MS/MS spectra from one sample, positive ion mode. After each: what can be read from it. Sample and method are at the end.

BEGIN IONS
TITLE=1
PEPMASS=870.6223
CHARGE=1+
184.0735 3
685.6114 100 C45H81O4+
812.6099 23
870.6210 64 C48H89NO10P+ precursor
END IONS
Ion formula C48H89NO10P+; adduct and structure open. (p = 1.00). Retention 430 s.

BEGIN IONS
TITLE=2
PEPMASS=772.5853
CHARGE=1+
184.0735 23 C5H15NO4P+
262.2537 1 C18H32N+
263.2534 2
311.2555 1
313.2735 8 C19H37O3+
337.2725 7 C21H37O3+
339.2865 2
573.5433 1
574.5434 3 C34H72NO5+
575.5009 14 C37H67O4+
591.5548 1 C42H71O+
592.5556 4
593.5148 4 C37H69O5+
754.6084 14
760.5822 3
761.5848 5
762.5885 2
772.5853 100 C43H83NO8P+ precursor
END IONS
Precursor ion composition C43H83NO8P+; no structure assigned. Retention 408 s.

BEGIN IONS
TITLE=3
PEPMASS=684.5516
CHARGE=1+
135.1170 2
173.1324 2
199.1436 2
265.2530 3
293.2206 6
311.2333 9
339.2882 81 C21H39O3+
341.3023 12
363.2907 3
383.3142 8 C23H43O4+
385.2695 15
425.3302 2
439.3394 2
649.5222 18 C43H69O4+
649.5694 43
667.5246 23
667.5909 5
684.5559 100 C43H74NO5+ precursor
END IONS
Likely formula C43H70O5 ([M+NH4]+, ion C43H74NO5+). (p = 0.94). Retention 458 s.

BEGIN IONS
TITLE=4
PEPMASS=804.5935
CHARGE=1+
184.0730 1 C5H15NO4P+
264.2666 1
390.2738 13 C24H38O4+•
413.3057 1
415.3210 27 C27H43O3+
538.3263 2 C29H49NO6P+
577.5686 1
589.5723 5
605.5484 3 C39H73O4+
606.5689 1
607.5814 6 C43H75O+
625.6010 1
663.5676 10
746.6006 7
769.6366 21
786.5714 1
787.6475 12
804.5931 100 C47H83NO7P+ precursor
END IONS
Ion formula C47H83NO7P+; adduct and structure open. Class: Glycerophospholipids. (p = 0.90). Retention 452 s.

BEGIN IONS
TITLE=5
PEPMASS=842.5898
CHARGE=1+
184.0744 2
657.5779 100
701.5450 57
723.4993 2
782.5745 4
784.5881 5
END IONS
Fragments are those of a phosphatidylserine. Mass fits PS 40:3, C46H84NO10P, as [M+H]+. Retention 409 s.

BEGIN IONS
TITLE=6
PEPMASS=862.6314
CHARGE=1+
184.0736 12 C5H15NO4P+
185.0752 1
407.3161 1 C25H43O4+
589.5603 1
677.6065 11 C43H81O5+
763.5715 1
844.6246 1 C50H87NO7P+
862.6266 100 C50H89NO8P+ precursor
END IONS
phosphatidylcholine; PC 42:6; C50H88NO8P; [M+H]+. Retention 422 s.

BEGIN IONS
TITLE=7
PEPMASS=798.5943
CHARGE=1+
184.0735 8 C5H15NO4P+
264.2692 7 C18H34N+
265.2728 7
600.5938 9 C37H78NO4+
616.6001 3
617.6046 9
618.6085 27
636.6212 5
657.5791 100 C43H77O4+
778.6392 2
780.6593 78
END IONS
Ion formula C45H85NO8P+; adduct and structure open. (p = 0.95). Retention 464 s.

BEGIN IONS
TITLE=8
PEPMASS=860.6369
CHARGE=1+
675.6248 100
784.6555 2
802.6282 9 C45H89NO8P+
860.6367 55 C47H91NO10P+ precursor
END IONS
Ion formula C47H91NO10P+; adduct and structure open. (p = 1.00). Retention 467 s.

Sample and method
Species: Mus musculus
Study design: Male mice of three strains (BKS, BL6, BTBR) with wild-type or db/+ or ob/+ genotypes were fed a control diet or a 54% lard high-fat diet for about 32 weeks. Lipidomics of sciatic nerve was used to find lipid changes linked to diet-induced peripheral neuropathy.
Strain: BL6 (C57BL/6J)
Method: QTOF positive mode
Treatment: control diet
Genotype: wild type
Material: sciatic nerve
Time: 36 weeks of age
Project: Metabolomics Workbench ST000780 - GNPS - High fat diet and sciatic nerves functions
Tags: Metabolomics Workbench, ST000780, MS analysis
